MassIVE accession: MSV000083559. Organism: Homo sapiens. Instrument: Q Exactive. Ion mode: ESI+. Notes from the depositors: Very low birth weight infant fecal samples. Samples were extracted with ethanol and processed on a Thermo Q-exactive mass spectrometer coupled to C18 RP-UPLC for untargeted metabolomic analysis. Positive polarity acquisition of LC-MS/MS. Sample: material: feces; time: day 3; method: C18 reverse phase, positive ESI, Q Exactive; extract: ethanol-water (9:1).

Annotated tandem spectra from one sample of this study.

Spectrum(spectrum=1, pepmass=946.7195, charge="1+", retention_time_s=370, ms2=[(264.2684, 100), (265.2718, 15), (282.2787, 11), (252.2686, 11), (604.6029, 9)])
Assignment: C52H100NO13+; most likely C52H99NO13 as [M+H]+. No structure assigned. Class: Sphingolipids. (p = 0.96).
Peak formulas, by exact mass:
  m/z 604.6029 C40H78NO2+
  m/z 282.2787 C18H36NO+
  m/z 264.2684 C18H34N+
  m/z 252.2686 C17H34N+

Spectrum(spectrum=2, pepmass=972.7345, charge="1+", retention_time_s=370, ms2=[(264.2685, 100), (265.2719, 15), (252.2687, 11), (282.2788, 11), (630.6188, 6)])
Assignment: C54H102NO13+; most likely C54H101NO13 as [M+H]+. No structure assigned. (p = 0.97).
Peak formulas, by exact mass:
  m/z 630.6188 C42H80NO2+
  m/z 282.2788 C18H36NO+
  m/z 264.2685 C18H34N+
  m/z 252.2687 C17H34N+

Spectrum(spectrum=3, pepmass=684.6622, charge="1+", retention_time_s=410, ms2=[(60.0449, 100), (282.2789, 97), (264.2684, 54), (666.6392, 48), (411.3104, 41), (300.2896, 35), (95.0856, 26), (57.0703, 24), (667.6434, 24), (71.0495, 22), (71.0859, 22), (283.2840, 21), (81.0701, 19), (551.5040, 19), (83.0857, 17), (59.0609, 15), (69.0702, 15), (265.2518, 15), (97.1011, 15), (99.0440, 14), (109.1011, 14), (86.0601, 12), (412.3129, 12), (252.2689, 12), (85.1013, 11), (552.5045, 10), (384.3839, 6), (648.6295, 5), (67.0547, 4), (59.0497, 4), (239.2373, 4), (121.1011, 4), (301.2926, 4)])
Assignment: Lipid: Cer 18:1;O2/28:2 (C46H87NO3, [M+H-H2O]+). Double-bond positions are not determined.
Peak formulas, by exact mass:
  m/z 384.3839 C24H50NO2+
  m/z 300.2896 C18H38NO2+
  m/z 282.2789 C18H36NO+
  m/z 265.2518 C18H33O+
  m/z 264.2684 C18H34N+
  m/z 252.2689 C17H34N+
  m/z 239.2373 C16H31O+
  m/z 121.1011 C9H13+
  m/z 109.1011 C8H13+
  m/z 99.0440 C5H7O2+
  m/z 97.1011 C7H13+
  m/z 95.0856 C7H11+
  m/z 86.0601 C4H8NO+
  m/z 85.1013 C6H13+
  m/z 83.0857 C6H11+
  m/z 81.0701 C6H9+
  m/z 71.0859 C5H11+
  m/z 71.0495 C4H7O+
  m/z 69.0702 C5H9+
  m/z 67.0547 C5H7+
  m/z 60.0449 C2H6NO+
  m/z 59.0497 C3H7O+
  m/z 57.0703 C4H9+

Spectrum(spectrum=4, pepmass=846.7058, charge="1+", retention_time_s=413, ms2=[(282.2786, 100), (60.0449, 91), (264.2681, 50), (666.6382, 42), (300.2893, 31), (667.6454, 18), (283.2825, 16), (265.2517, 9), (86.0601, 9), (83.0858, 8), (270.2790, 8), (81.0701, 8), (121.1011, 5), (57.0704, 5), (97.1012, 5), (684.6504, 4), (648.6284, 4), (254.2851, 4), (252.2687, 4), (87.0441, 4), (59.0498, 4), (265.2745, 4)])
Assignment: C48H96NO10+; most likely C48H95NO10 as [M+H]+. No structure assigned. (p = 0.95).
Peak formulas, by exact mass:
  m/z 684.6504 C42H86NO5+
  m/z 666.6382 C42H84NO4+
  m/z 648.6284 C42H82NO3+
  m/z 300.2893 C18H38NO2+
  m/z 282.2786 C18H36NO+
  m/z 270.2790 C17H36NO+
  m/z 265.2517 C18H33O+
  m/z 264.2681 C18H34N+
  m/z 254.2851 C17H36N+
  m/z 252.2687 C17H34N+
  m/z 121.1011 C9H13+
  m/z 97.1012 C7H13+
  m/z 87.0441 C4H7O2+
  m/z 86.0601 C4H8NO+
  m/z 83.0858 C6H11+
  m/z 81.0701 C6H9+
  m/z 60.0449 C2H6NO+
  m/z 59.0498 C3H7O+
  m/z 57.0704 C4H9+

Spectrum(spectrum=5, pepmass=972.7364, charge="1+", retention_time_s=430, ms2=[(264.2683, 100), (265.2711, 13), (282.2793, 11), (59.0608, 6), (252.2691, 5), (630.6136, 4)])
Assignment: C54H102NO13+; most likely C54H101NO13 as [M+H]+. No structure assigned. (p = 0.94).
Peak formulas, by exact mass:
  m/z 282.2793 C18H36NO+
  m/z 264.2683 C18H34N+
  m/z 252.2691 C17H34N+

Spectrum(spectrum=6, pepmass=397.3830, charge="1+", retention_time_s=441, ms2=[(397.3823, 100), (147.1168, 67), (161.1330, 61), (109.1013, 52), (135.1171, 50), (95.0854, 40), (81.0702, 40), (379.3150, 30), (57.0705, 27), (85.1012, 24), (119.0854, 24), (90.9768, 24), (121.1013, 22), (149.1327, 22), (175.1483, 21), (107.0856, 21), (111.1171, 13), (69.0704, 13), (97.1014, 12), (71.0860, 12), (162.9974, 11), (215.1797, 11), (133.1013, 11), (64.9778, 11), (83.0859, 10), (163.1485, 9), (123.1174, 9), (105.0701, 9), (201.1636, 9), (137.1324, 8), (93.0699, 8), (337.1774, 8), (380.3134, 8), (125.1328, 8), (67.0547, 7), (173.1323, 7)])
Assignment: The ion is C29H49+. (p = 0.99).
Chance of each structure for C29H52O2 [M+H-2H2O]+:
  0.06 CCC(CCC(C)C1CCC2C3CCC4CC(O)CCC4(C)C3CC(O)C12C)C(C)C
  0.05 Stigmastane-3,6-diol, CCC(CCC(C)C1CCC2C3CC(O)C4CC(O)CCC4(C)C3CCC12C)C(C)C
  0.89 not listed
Peak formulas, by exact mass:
  m/z 397.3823 precursor
  m/z 215.1797 C16H23+
  m/z 201.1636 C15H21+
  m/z 175.1483 C13H19+
  m/z 173.1323 C13H17+
  m/z 163.1485 C12H19+
  m/z 161.1330 C12H17+
  m/z 149.1327 C11H17+
  m/z 147.1168 C11H15+
  m/z 137.1324 C10H17+
  m/z 135.1171 C10H15+
  m/z 133.1013 C10H13+
  m/z 125.1328 C9H17+
  m/z 123.1174 C9H15+
  m/z 121.1013 C9H13+
  m/z 119.0854 C9H11+
  m/z 111.1171 C8H15+
  m/z 109.1013 C8H13+
  m/z 107.0856 C8H11+
  m/z 105.0701 C8H9+
  m/z 97.1014 C7H13+
  m/z 95.0854 C7H11+
  m/z 93.0699 C7H9+
  m/z 85.1012 C6H13+
  m/z 83.0859 C6H11+
  m/z 81.0702 C6H9+
  m/z 71.0860 C5H11+
  m/z 69.0704 C5H9+
  m/z 67.0547 C5H7+
  m/z 57.0705 C4H9+

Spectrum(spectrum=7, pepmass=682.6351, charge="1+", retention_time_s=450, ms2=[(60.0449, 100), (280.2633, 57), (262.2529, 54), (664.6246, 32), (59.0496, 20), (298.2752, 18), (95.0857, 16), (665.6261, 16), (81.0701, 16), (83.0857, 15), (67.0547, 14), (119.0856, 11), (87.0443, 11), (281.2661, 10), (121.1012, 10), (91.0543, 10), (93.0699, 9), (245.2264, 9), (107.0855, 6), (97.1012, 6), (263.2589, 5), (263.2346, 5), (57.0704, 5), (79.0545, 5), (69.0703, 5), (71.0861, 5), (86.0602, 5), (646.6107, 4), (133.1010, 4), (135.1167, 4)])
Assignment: The ion is C42H84NO5+. (p = 1.00).
Peak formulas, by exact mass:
  m/z 664.6246 C42H82NO4+ loss of H2O
  m/z 646.6107 C42H80NO3+ loss of 2 H2O
  m/z 298.2752 C18H36NO2+
  m/z 280.2633 C18H34NO+
  m/z 262.2529 C18H32N+
  m/z 245.2264 C18H29+
  m/z 135.1167 C10H15+
  m/z 133.1010 C10H13+
  m/z 121.1012 C9H13+
  m/z 119.0856 C9H11+
  m/z 107.0855 C8H11+
  m/z 97.1012 C7H13+
  m/z 95.0857 C7H11+
  m/z 93.0699 C7H9+
  m/z 91.0543 C7H7+
  m/z 87.0443 C4H7O2+
  m/z 86.0602 C4H8NO+
  m/z 83.0857 C6H11+
  m/z 81.0701 C6H9+
  m/z 79.0545 C6H7+
  m/z 71.0861 C5H11+
  m/z 69.0703 C5H9+
  m/z 67.0547 C5H7+
  m/z 60.0449 C2H6NO+
  m/z 59.0496 C3H7O+
  m/z 57.0704 C4H9+
